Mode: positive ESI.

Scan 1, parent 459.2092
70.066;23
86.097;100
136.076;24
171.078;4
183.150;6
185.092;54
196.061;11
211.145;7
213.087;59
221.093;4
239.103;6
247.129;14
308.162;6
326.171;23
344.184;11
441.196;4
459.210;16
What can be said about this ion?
Ion C19H31N4O9+, likely [M+H]+ of C19H30N4O9; structure open. Estimated probability 0.99. RT 3.1 min.
Fragment ions: 459.210 = precursor; 326.171 = C15H24N3O5+; 308.162 = C15H22N3O4+; 247.129 = C10H19N2O5+; 239.103 = C11H15N2O4+; 221.093 = C11H13N2O3+; 213.087 = C9H13N2O4+; 211.145 = C11H19N2O2+; 196.061 = C9H10NO4+; 185.092 = C8H13N2O3+; 183.150 = C10H19N2O+; 136.076 = C8H10NO+; 86.097 = C5H12N+; 70.066 = C4H8N+

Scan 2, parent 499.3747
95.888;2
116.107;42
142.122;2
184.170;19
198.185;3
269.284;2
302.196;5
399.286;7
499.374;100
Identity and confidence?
Ion C27H51N2O6+, likely [M+H]+ of C27H50N2O6; structure open. Estimated probability 0.94. RT 3.1 min.
Fragment ions: 499.374 = precursor; 399.286 = C21H39N2O5+; 302.196 = C15H28NO5+; 269.284 = C18H37O+; 198.185 = C12H24NO+; 184.170 = C11H22NO+; 142.122 = C8H16NO+; 116.107 = C6H14NO+

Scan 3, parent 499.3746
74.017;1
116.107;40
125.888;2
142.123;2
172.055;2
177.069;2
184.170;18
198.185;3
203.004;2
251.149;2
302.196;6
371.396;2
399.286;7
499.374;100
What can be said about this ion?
Ion C27H51N2O6+, likely [M+H]+ of C27H50N2O6; structure open. Estimated probability 0.92. RT 3.2 min.
Fragment ions: 499.374 = precursor; 399.286 = C21H39N2O5+; 302.196 = C15H28NO5+; 251.149 = C11H23O6+; 198.185 = C12H24NO+; 184.170 = C11H22NO+; 142.123 = C8H16NO+; 116.107 = C6H14NO+

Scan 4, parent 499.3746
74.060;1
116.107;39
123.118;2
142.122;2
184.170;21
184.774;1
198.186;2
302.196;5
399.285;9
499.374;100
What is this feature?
Ion C27H51N2O6+, likely [M+H]+ of C27H50N2O6; structure open. Estimated probability 0.94. RT 3.2 min.
Fragment ions: 499.374 = precursor; 399.285 = C21H39N2O5+; 302.196 = C15H28NO5+; 198.186 = C12H24NO+; 184.170 = C11H22NO+; 142.122 = C8H16NO+; 123.118 = C9H15+; 116.107 = C6H14NO+

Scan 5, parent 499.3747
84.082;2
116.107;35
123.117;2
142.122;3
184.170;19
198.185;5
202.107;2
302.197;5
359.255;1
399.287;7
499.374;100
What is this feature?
Ion C27H51N2O6+, likely [M+H]+ of C27H50N2O6; structure open. Estimated probability 0.94. RT 3.2 min.
Fragment ions: 499.374 = precursor; 399.287 = C21H39N2O5+; 302.197 = C15H28NO5+; 202.107 = C9H16NO4+; 198.185 = C12H24NO+; 184.170 = C11H22NO+; 142.122 = C8H16NO+; 123.117 = C9H15+; 116.107 = C6H14NO+; 84.082 = C5H10N+

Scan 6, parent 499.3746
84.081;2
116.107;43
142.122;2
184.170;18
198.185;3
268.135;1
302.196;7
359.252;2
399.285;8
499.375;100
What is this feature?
Ion C27H51N2O6+, likely [M+H]+ of C27H50N2O6; structure open. Estimated probability 0.93. RT 3.2 min.
Fragment ions: 499.375 = precursor; 399.285 = C21H39N2O5+; 302.196 = C15H28NO5+; 198.185 = C12H24NO+; 184.170 = C11H22NO+; 142.122 = C8H16NO+; 116.107 = C6H14NO+

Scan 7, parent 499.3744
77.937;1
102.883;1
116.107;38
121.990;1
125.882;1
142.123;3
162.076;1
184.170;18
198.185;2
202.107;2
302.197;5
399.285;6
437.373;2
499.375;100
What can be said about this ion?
Ion C27H51N2O6+, likely [M+H]+ of C27H50N2O6; structure open. Estimated probability 0.93. RT 3.2 min.
Fragment ions: 499.375 = precursor; 437.373 = C26H49N2O3+ loss of CH2O3; 399.285 = C21H39N2O5+; 302.197 = C15H28NO5+; 202.107 = C9H16NO4+; 198.185 = C12H24NO+; 184.170 = C11H22NO+; 142.123 = C8H16NO+; 116.107 = C6H14NO+

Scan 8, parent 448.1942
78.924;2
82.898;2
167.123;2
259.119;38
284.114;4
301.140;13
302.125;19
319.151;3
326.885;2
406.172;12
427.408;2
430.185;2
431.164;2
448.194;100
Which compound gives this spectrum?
Ion C19H26N7O6+, likely [M+H]+ of C19H25N7O6; structure open. Estimated probability 0.95. RT 3.2 min.
Fragment ions: 448.194 = precursor; 430.185 = C19H24N7O5+ loss of H2O; 406.172 = C18H24N5O6+ loss of CH2N2; 319.151 = C14H19N6O3+; 302.125 = C14H16N5O3+; 259.119 = C13H15N4O2+
Candidates for C19H25N7O6 [M+H]+, with the chance of each: NC1=NC2NCC(CNc3ccc(C(=O)NC(CCC(=O)O)C(=O)O)cc3)NC2C(=O)N1 57%; none of these 43%

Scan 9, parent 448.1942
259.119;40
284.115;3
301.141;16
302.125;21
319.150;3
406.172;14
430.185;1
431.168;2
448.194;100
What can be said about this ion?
Ion C19H26N7O6+, likely [M+H]+ of C19H25N7O6; structure open. Likely class: Carboxylic acids and derivatives. Estimated probability 0.96. RT 3.2 min.
Fragment ions: 448.194 = precursor; 431.168 = C19H23N6O6+ loss of NH3; 406.172 = C18H24N5O6+ loss of CH2N2; 302.125 = C14H16N5O3+; 284.115 = C14H14N5O2+
Candidates for C19H25N7O6 [M+H]+, with the chance of each: NC1=NC2NCC(CNc3ccc(C(=O)NC(CCC(=O)O)C(=O)O)cc3)NC2C(=O)N1 57%; none of these 43%

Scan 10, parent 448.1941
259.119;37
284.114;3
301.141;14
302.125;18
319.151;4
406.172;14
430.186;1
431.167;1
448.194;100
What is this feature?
Ion C19H26N7O6+, likely [M+H]+ of C19H25N7O6; structure open. Likely class: Carboxylic acids and derivatives. Estimated probability 0.96. RT 3.2 min.
Fragment ions: 448.194 = precursor; 406.172 = C18H24N5O6+ loss of CH2N2; 319.151 = C14H19N6O3+; 302.125 = C14H16N5O3+; 259.119 = C13H15N4O2+
Candidates for C19H25N7O6 [M+H]+, with the chance of each: NC1=NC2NCC(CNc3ccc(C(=O)NC(CCC(=O)O)C(=O)O)cc3)NC2C(=O)N1 58%; none of these 42%

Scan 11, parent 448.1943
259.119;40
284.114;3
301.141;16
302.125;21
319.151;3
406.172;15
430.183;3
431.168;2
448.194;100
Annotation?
Ion C19H26N7O6+, likely [M+H]+ of C19H25N7O6; structure open. Likely class: Carboxylic acids and derivatives. Estimated probability 0.96. RT 3.2 min.
Fragment ions: 448.194 = precursor; 431.168 = C19H23N6O6+ loss of NH3; 430.183 = C19H24N7O5+ loss of H2O; 406.172 = C18H24N5O6+ loss of CH2N2; 319.151 = C14H19N6O3+; 302.125 = C14H16N5O3+; 259.119 = C13H15N4O2+
Candidates for C19H25N7O6 [M+H]+, with the chance of each: NC1=NC2NCC(CNc3ccc(C(=O)NC(CCC(=O)O)C(=O)O)cc3)NC2C(=O)N1 58%; none of these 42%

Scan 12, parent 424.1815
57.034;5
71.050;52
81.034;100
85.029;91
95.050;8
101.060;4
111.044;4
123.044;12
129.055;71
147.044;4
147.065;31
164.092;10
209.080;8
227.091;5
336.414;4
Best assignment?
Ion C17H30NO11+, likely [M+NH4]+ of C17H26O11; structure open. Estimated probability 1.00. RT 3.3 min.
Fragment ions: 227.091 = C11H15O5+; 209.080 = C11H13O4+; 164.092 = C6H14NO4+; 147.065 = C6H11O4+; 147.044 = C9H7O2+; 129.055 = C6H9O3+; 123.044 = C7H7O2+; 95.050 = C6H7O+; 85.029 = C4H5O2+; 81.034 = C5H5O+; 71.050 = C4H7O+; 57.034 = C3H5O+

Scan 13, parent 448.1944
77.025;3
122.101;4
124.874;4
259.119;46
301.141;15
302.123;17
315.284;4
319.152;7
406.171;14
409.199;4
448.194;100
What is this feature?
Ion C19H26N7O6+, likely [M+H]+ of C19H25N7O6; structure open. Likely class: Carboxylic acids and derivatives. Estimated probability 0.94. RT 3.3 min.
Fragment ions: 448.194 = precursor; 319.152 = C14H19N6O3+; 302.123 = C11H18N4O6+•; 301.141 = C14H17N6O2+
Candidates for C19H25N7O6 [M+H]+, with the chance of each: NC1=NC2NCC(CNc3ccc(C(=O)NC(CCC(=O)O)C(=O)O)cc3)NC2C(=O)N1 56%; none of these 44%

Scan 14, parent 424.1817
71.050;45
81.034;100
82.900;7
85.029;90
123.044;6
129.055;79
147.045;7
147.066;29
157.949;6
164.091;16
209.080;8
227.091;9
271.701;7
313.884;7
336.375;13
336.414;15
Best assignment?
Ion C17H30NO11+, likely [M+NH4]+ of C17H26O11; structure open. Estimated probability 0.98. RT 3.3 min.
Fragment ions: 209.080 = C11H13O4+; 164.091 = C6H14NO4+; 147.066 = C6H11O4+; 147.045 = C9H7O2+; 129.055 = C6H9O3+; 123.044 = C7H7O2+; 85.029 = C4H5O2+; 81.034 = C5H5O+; 71.050 = C4H7O+

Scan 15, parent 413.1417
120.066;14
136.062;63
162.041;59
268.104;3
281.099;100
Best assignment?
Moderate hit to N6-Threonylcarbamoyladenosine, CC(O)C(NC(=O)Nc1ncnc2c1ncn2C1OC(CO)C(O)C1O)C(=O)O; C15H20N6O8 as [M+H]+. The formula is firmer than the structure. RT 3.3 min.
Fragment ions: 281.099 = C10H13N6O4+; 162.041 = C6H4N5O+; 136.062 = C5H6N5+; 120.066 = C4H10NO3+

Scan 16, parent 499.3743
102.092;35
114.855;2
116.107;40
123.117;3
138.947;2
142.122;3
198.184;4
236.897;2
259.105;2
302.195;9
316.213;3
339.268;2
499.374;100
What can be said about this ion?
Ion C27H51N2O6+, likely [M+H]+ of C27H50N2O6; structure open. Estimated probability 0.95. RT 3.3 min.
Fragment ions: 499.374 = precursor; 339.268 = C24H35O+; 316.213 = C16H30NO5+; 142.122 = C8H16NO+; 123.117 = C9H15+; 116.107 = C6H14NO+; 102.092 = C5H12NO+

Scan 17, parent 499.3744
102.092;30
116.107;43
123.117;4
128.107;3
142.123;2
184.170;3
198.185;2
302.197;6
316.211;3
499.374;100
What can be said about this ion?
Ion C27H51N2O6+, likely [M+H]+ of C27H50N2O6; structure open. Estimated probability 0.96. RT 3.4 min.
Fragment ions: 499.374 = precursor; 302.197 = C15H28NO5+; 198.185 = C12H24NO+; 184.170 = C11H22NO+; 128.107 = C7H14NO+; 123.117 = C9H15+; 116.107 = C6H14NO+; 102.092 = C5H12NO+

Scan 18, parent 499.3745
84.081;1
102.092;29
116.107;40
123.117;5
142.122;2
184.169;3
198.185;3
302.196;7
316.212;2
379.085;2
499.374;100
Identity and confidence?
Ion C27H51N2O6+, likely [M+H]+ of C27H50N2O6; structure open. Estimated probability 0.97. RT 3.4 min.
Fragment ions: 499.374 = precursor; 316.212 = C16H30NO5+; 302.196 = C15H28NO5+; 184.169 = C11H22NO+; 142.122 = C8H16NO+; 123.117 = C9H15+; 116.107 = C6H14NO+; 102.092 = C5H12NO+

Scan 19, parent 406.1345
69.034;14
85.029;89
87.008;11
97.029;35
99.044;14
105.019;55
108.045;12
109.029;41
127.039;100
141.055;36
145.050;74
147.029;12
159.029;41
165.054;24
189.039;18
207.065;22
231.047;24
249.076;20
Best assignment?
Ion C16H24NO11+, likely [M+NH4]+ of C16H20O11; structure open. Estimated probability 0.99. RT 3.4 min.
Fragment ions: 249.076 = C13H13O5+; 207.065 = C11H11O4+; 189.039 = C7H9O6+; 165.054 = C9H9O3+; 159.029 = C6H7O5+; 147.029 = C5H7O5+; 145.050 = C6H9O4+; 141.055 = C7H9O3+; 127.039 = C6H7O3+; 109.029 = C6H5O2+; 105.019 = C3H5O4+; 99.044 = C5H7O2+; 97.029 = C5H5O2+; 87.008 = C3H3O3+; 85.029 = C4H5O2+; 69.034 = C4H5O+
Candidates for C16H20O11 [M+NH4]+, with the chance of each: COc1cc(OC2OC(COC(=O)CC(=O)O)C(O)C(O)C2O)ccc1O (in silico) 13%; none of these 87%

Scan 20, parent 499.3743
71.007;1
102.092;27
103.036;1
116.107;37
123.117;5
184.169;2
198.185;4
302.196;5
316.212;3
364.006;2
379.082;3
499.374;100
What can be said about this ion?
Ion C27H51N2O6+, likely [M+H]+ of C27H50N2O6; structure open. Estimated probability 0.95. RT 3.4 min.
Fragment ions: 499.374 = precursor; 316.212 = C16H30NO5+; 302.196 = C15H28NO5+; 198.185 = C12H24NO+; 184.169 = C11H22NO+; 123.117 = C9H15+; 116.107 = C6H14NO+; 102.092 = C5H12NO+

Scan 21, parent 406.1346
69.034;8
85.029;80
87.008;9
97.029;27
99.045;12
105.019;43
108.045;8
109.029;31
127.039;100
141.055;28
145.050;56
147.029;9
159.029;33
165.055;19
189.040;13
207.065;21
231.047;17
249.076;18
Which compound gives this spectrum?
Ion C16H24NO11+, likely [M+NH4]+ of C16H20O11; structure open. Estimated probability 0.99. RT 3.4 min.
Fragment ions: 249.076 = C13H13O5+; 207.065 = C11H11O4+; 189.040 = C7H9O6+; 165.055 = C9H9O3+; 159.029 = C6H7O5+; 147.029 = C5H7O5+; 145.050 = C6H9O4+; 141.055 = C7H9O3+; 127.039 = C6H7O3+; 109.029 = C6H5O2+; 105.019 = C3H5O4+; 99.045 = C5H7O2+; 97.029 = C5H5O2+; 87.008 = C3H3O3+; 85.029 = C4H5O2+; 69.034 = C4H5O+
Candidates for C16H20O11 [M+NH4]+, with the chance of each: COc1cc(OC2OC(COC(=O)CC(=O)O)C(O)C(O)C2O)ccc1O (in silico) 13%; none of these 87%

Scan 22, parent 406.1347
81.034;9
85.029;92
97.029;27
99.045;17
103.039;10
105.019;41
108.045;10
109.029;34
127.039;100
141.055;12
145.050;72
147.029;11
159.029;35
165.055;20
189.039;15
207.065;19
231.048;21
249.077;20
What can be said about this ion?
Ion C16H24NO11+, likely [M+NH4]+ of C16H20O11; structure open. Likely class: Organooxygen compounds. Estimated probability 0.99. RT 3.4 min.
Fragment ions: 249.077 = C13H13O5+; 207.065 = C11H11O4+; 189.039 = C7H9O6+; 165.055 = C9H9O3+; 159.029 = C6H7O5+; 147.029 = C5H7O5+; 145.050 = C6H9O4+; 141.055 = C7H9O3+; 127.039 = C6H7O3+; 109.029 = C6H5O2+; 105.019 = C3H5O4+; 103.039 = C4H7O3+; 99.045 = C5H7O2+; 97.029 = C5H5O2+; 85.029 = C4H5O2+; 81.034 = C5H5O+
Candidates for C16H20O11 [M+NH4]+, with the chance of each: COc1cc(OC2OC(COC(=O)CC(=O)O)C(O)C(O)C2O)ccc1O (in silico) 13%; none of these 87%

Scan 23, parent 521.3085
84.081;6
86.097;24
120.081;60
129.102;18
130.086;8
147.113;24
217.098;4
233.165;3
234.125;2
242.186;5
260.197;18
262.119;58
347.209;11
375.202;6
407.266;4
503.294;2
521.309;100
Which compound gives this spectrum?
Ion C25H41N6O6+, likely [M+H]+ of C25H40N6O6; structure open. Estimated probability 1.00. RT 3.5 min.
Fragment ions: 521.309 = precursor; 407.266 = C21H35N4O4+; 375.202 = C19H27N4O4+; 347.209 = C18H27N4O3+; 262.119 = C13H16N3O3+; 260.197 = C12H26N3O3+; 242.186 = C12H24N3O2+; 233.165 = C14H21N2O+; 217.098 = C12H13N2O2+; 147.113 = C6H15N2O2+; 130.086 = C6H12NO2+; 129.102 = C6H13N2O+; 120.081 = C8H10N+; 86.097 = C5H12N+; 84.081 = C5H10N+

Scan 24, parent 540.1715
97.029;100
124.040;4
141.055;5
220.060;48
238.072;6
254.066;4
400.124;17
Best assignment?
Ion formula C24H30NO13+; adduct and structure open. Likely class: Organooxygen compounds. Estimated probability 1.00. RT 3.5 min.
Fragment ions: 400.124 = C17H22NO10+; 238.072 = C11H12NO5+; 220.060 = C11H10NO4+; 141.055 = C7H9O3+; 124.040 = C6H6NO2+; 97.029 = C5H5O2+

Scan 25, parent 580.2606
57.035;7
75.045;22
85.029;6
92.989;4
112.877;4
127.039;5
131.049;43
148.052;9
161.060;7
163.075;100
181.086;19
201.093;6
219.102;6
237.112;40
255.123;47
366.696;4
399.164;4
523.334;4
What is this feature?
Tentative composition C25H42NO14+. Estimated probability 0.51. RT 3.5 min.
Fragment ions: 255.123 = C13H19O5+; 237.112 = C13H17O4+; 219.102 = C13H15O3+; 181.086 = C10H13O3+; 163.075 = C10H11O2+; 161.060 = C10H9O2+; 131.049 = C9H7O+; 127.039 = C6H7O3+; 85.029 = C4H5O2+; 75.045 = C3H7O2+; 57.035 = C3H5O+

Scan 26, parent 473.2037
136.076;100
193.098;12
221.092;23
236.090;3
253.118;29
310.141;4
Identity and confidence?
Ion C23H29N4O7+, likely [M+H]+ of C23H28N4O7; structure open. Estimated probability 1.00. RT 3.5 min.
Fragment ions: 310.141 = C14H20N3O5+; 253.118 = C12H17N2O4+; 221.092 = C11H13N2O3+; 193.098 = C10H13N2O2+; 136.076 = C8H10NO+

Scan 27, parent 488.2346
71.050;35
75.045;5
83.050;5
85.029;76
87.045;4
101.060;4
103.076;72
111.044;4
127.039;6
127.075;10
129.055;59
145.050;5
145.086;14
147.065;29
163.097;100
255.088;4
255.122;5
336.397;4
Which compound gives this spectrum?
Ion C19H38NO13+, likely [M+NH4]+ of C19H34O13; structure open. Estimated probability 0.98. RT 3.5 min.
Fragment ions: 255.122 = C13H19O5+; 163.097 = C7H15O4+; 147.065 = C6H11O4+; 145.086 = C7H13O3+; 145.050 = C6H9O4+; 129.055 = C6H9O3+; 127.075 = C7H11O2+; 127.039 = C6H7O3+; 103.076 = C5H11O2+; 101.060 = C5H9O2+; 85.029 = C4H5O2+; 83.050 = C5H7O+; 75.045 = C3H7O2+; 71.050 = C4H7O+

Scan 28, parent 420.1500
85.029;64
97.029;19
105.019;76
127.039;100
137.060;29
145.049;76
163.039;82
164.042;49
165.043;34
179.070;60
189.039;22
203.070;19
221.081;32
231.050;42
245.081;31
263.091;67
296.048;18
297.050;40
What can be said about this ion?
Ion C17H26NO11+, likely [M+NH4]+ of C17H22O11; structure open. Estimated probability 0.96. RT 3.6 min.
Fragment ions: 263.091 = C14H15O5+; 245.081 = C14H13O4+; 231.050 = C9H11O7+; 221.081 = C12H13O4+; 203.070 = C12H11O3+; 189.039 = C7H9O6+; 179.070 = C10H11O3+; 163.039 = C9H7O3+; 145.049 = C6H9O4+; 137.060 = C8H9O2+; 127.039 = C6H7O3+; 105.019 = C3H5O4+; 97.029 = C5H5O2+; 85.029 = C4H5O2+
Candidates for C17H22O11 [M+NH4]+, with the chance of each: O=C(O)CC(=O)OCC1OC(OCCc2ccc(O)c(O)c2)C(O)C(O)C1O (in silico) 13%; none of these 87%

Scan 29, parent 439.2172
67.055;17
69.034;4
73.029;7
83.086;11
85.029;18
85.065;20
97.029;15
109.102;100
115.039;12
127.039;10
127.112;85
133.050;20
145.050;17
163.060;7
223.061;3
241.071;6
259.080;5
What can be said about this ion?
Ion C19H35O11+, likely [M+H]+ of C19H34O11; structure open. Likely class: Fatty Acyls. Estimated probability 0.72. RT 3.6 min.
Fragment ions: 241.071 = C11H13O6+; 163.060 = C6H11O5+; 145.050 = C6H9O4+; 133.050 = C5H9O4+; 127.112 = C8H15O+; 127.039 = C6H7O3+; 115.039 = C5H7O3+; 109.102 = C8H13+; 97.029 = C5H5O2+; 85.065 = C5H9O+; 85.029 = C4H5O2+; 83.086 = C6H11+; 73.029 = C3H5O2+; 69.034 = C4H5O+; 67.055 = C5H7+

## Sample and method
Organism listed for the study: Viridiplantae
Mass spectrometer: Orbitrap Fusion
Setting: botanical garden, adult live plants
Study: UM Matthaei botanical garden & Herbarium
